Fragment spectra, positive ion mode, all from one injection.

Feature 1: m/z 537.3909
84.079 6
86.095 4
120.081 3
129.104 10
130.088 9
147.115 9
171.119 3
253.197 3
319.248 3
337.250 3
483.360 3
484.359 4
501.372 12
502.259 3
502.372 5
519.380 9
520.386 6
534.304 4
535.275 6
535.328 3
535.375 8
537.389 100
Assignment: Ion C30H53N2O6+, likely [M+H]+ of C30H52N2O6; structure open. Likely class: Steroids and steroid derivatives. (p = 0.97). Retention 3.8 min.
Annotated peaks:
  537.389: C30H53N2O6+ (precursor)
  519.380: C30H51N2O5+ (H2O lost)
  501.372: C30H49N2O4+ (2 H2O lost)
  483.360: C30H47N2O3+ (3 H2O lost)
  337.250: C19H33N2O3+
  319.248: C17H35O5+
  253.197: C19H25+
  171.119: C13H15+
  147.115: C6H15N2O2+
  130.088: C6H12NO2+
  129.104: C6H13N2O+
  120.081: C8H10N+
  86.095: C5H12N+
Ranked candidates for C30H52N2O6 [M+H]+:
  Lys-CA, CC(CCC(=O)NC(CCCCN)C(=O)O)C1CCC2C3C(O)CC4CC(O)CCC4(C)C3CC(O)C12C 7%
  CC(CCC(=O)NC(CCCCN)C(=O)O)C1C(O)CC2C3C(O)CC4CC(O)CCC4(C)C3CCC21C (in silico) 5%
  Lys-bMCA, CC(CCC(=O)NC(CCCCN)C(=O)O)C1CCC2C3C(O)C(O)C4CC(O)CCC4(C)C3CCC12C (in silico) 5%
  none of these 83%

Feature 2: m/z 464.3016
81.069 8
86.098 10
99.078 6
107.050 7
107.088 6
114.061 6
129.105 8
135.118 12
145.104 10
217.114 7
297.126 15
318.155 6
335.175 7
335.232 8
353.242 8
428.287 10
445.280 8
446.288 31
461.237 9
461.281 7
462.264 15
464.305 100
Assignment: Ion formula C24H43NNaO6+; adduct and structure open. Another ion of the same compound would help confirm this. (p = 0.98). Retention 4.2 min.
Annotated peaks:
  464.305: C24H43NNaO6+ (precursor)
  446.288: C24H41NNaO5+ (H2O lost)
  135.118: C10H15+
  107.088: C8H11+
  107.050: C7H7O+
  86.098: C5H12N+

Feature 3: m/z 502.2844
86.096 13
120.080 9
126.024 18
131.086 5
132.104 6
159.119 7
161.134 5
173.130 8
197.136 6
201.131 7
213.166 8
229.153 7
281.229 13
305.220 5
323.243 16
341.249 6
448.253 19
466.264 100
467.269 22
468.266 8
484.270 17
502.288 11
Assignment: Ion C25H44NO7S+, likely [M+H]+ of C25H43NO7S; structure open. Likely class: Steroids and steroid derivatives. (p = 0.94). Retention 3.4 min.
Annotated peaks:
  502.288: C25H44NO7S+ (precursor)
  484.270: C25H42NO6S+ (H2O lost)
  466.264: C25H40NO5S+ (2 H2O lost)
  448.253: C25H38NO4S+ (3 H2O lost)
  281.229: C18H33S+
  213.166: C16H21+
  197.136: C12H21S+
  161.134: C12H17+
  132.104: C6H14NO2+
  131.086: C10H11+
  126.024: C2H8NO3S+
  120.080: C8H10N+
  86.096: C5H12N+
Ranked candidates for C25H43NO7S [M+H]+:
  CC(CC(=O)NCCS(=O)(=O)O)C1CCC2C3C(O)C(O)C4CC(O)CCC4(C)C3CCC12C (in silico) 14%
  CC(CC(=O)NCCS(=O)(=O)O)C1CCC2C3C(O)CC4CC(O)CCC4(C)C3CC(O)C12C 6%
  none of these 80%

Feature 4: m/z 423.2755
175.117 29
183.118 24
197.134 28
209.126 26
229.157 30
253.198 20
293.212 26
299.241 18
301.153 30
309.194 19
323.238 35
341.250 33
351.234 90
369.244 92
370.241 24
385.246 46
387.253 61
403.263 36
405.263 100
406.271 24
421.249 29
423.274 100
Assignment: Ion formula C24H39O6+; adduct and structure open. Likely class: Steroids and steroid derivatives. (p = 0.93). Retention 4.0 min.
Annotated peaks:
  423.274: C24H39O6+ (precursor)
  405.263: C24H37O5+ (H2O lost)
  387.253: C24H35O4+ (2 H2O lost)
  369.244: C24H33O3+ (3 H2O lost)
  351.234: C24H31O2+ (H8O4 lost)
  341.250: C23H33O2+ (CH6O4 lost)
  323.238: C23H31O+
  299.241: C21H31O+
  293.212: C18H29O3+
  197.134: C15H17+
  183.118: C14H15+
Ranked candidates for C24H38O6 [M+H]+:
  CC(CCC(=O)O)C1CCC2C3C(O)CC4CC(O)CCC4(C)C3C(=O)C(O)C12C 9%
  CC(CCC(=O)O)C1CCC2C3C(O)CC4CC(O)CCC4(C)C3(O)CC(=O)C12C 7%
  none of these 84%

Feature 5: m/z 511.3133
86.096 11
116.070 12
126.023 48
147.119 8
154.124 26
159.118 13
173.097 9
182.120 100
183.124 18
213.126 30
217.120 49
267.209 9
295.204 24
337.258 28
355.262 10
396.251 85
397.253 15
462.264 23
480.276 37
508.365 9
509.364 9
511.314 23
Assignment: Ion C25H43N4O7+, likely [M+H]+ of C25H42N4O7; structure open. (p = 0.91). Retention 4.0 min.
Annotated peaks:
  511.314: C25H43N4O7+ (precursor)
  480.276: C24H38N3O7+ (CH5N lost)
  462.264: C24H36N3O6+ (CH7NO lost)
  396.251: C20H34N3O5+
  295.204: C16H27N2O3+
  267.209: C15H27N2O2+
  217.120: C9H17N2O4+
  182.120: C10H16NO2+
  173.097: C12H13O+
  159.118: C12H15+
  154.124: C9H16NO+
  147.119: C11H15+
  116.070: C5H10NO2+
  86.096: C5H12N+

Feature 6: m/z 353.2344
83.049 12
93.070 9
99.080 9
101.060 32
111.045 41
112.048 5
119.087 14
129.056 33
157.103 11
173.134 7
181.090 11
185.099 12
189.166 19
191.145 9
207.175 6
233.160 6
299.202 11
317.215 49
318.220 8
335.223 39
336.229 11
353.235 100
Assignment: Ion formula C20H33O5+; adduct and structure open. (p = 1.00). Retention 4.2 min.
Annotated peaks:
  353.235: C20H33O5+ (precursor)
  335.223: C20H31O4+ (H2O lost)
  317.215: C20H29O3+ (2 H2O lost)
  299.202: C20H27O2+ (3 H2O lost)
  207.175: C14H23O+
  191.145: C13H19O+
  189.166: C14H21+
  185.099: C13H13O+
  173.134: C13H17+
  157.103: C12H13+
  129.056: C6H9O3+
  119.087: C9H11+
  111.045: C6H7O2+
  101.060: C5H9O2+
  99.080: C6H11O+
  93.070: C7H9+
  83.049: C5H7O+

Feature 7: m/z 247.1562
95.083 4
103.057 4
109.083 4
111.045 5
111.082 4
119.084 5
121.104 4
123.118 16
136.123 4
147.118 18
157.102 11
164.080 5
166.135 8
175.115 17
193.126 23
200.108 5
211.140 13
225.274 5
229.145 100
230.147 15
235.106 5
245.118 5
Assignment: Ion C12H23O5+, likely [M+H]+ of C12H22O5; structure open. (p = 0.94). Retention 3.4 min.
Annotated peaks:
  229.145: C12H21O4+ (H2O lost)
  175.115: C12H15O+ (H8O4 lost)
  157.102: C12H13+ (H10O5 lost)
  147.118: C11H15+
  123.118: C9H15+
  121.104: C9H13+
  111.082: C7H11O+
  111.045: C6H7O2+
  103.057: C8H7+
Ranked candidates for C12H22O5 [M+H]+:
  3-hydroxydodecanedioic acid, O=C(O)CCCCCCCCC(O)CC(=O)O 30%
  6-hydroxydodecanedioic acid, O=C(O)CCCCCC(O)CCCCC(=O)O 5%
  5-hydroxydodecanedioic acid, O=C(O)CCCCCCC(O)CCCC(=O)O 5%
  4-hydroxydodecanedioic acid, O=C(O)CCCCCCCC(O)CCC(=O)O (in silico) 5%
  none of these 55%

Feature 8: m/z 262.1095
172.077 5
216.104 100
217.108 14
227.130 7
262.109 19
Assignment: Ion C14H16NO4+, likely [M+H]+ of C14H15NO4; structure open. (p = 0.94). Retention 3.6 min.
Annotated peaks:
  262.109: C14H16NO4+ (precursor)
  216.104: C13H14NO2+ (CH2O2 lost)
  172.077: C11H10NO+ (C3H6O3 lost)

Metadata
Source: Mus musculus
Acquired on: maXis
This injection: strain: C57Bl/6; time: 11 months; genotype: Cd8a knockout; health: NASH, HCC, CD8KO; method: reverse phase C18, ESI positive, maXis Impact HD; treatment: high-fat diet; extract: ethanol-water (9:1); material: feces; antibiotics: none
Data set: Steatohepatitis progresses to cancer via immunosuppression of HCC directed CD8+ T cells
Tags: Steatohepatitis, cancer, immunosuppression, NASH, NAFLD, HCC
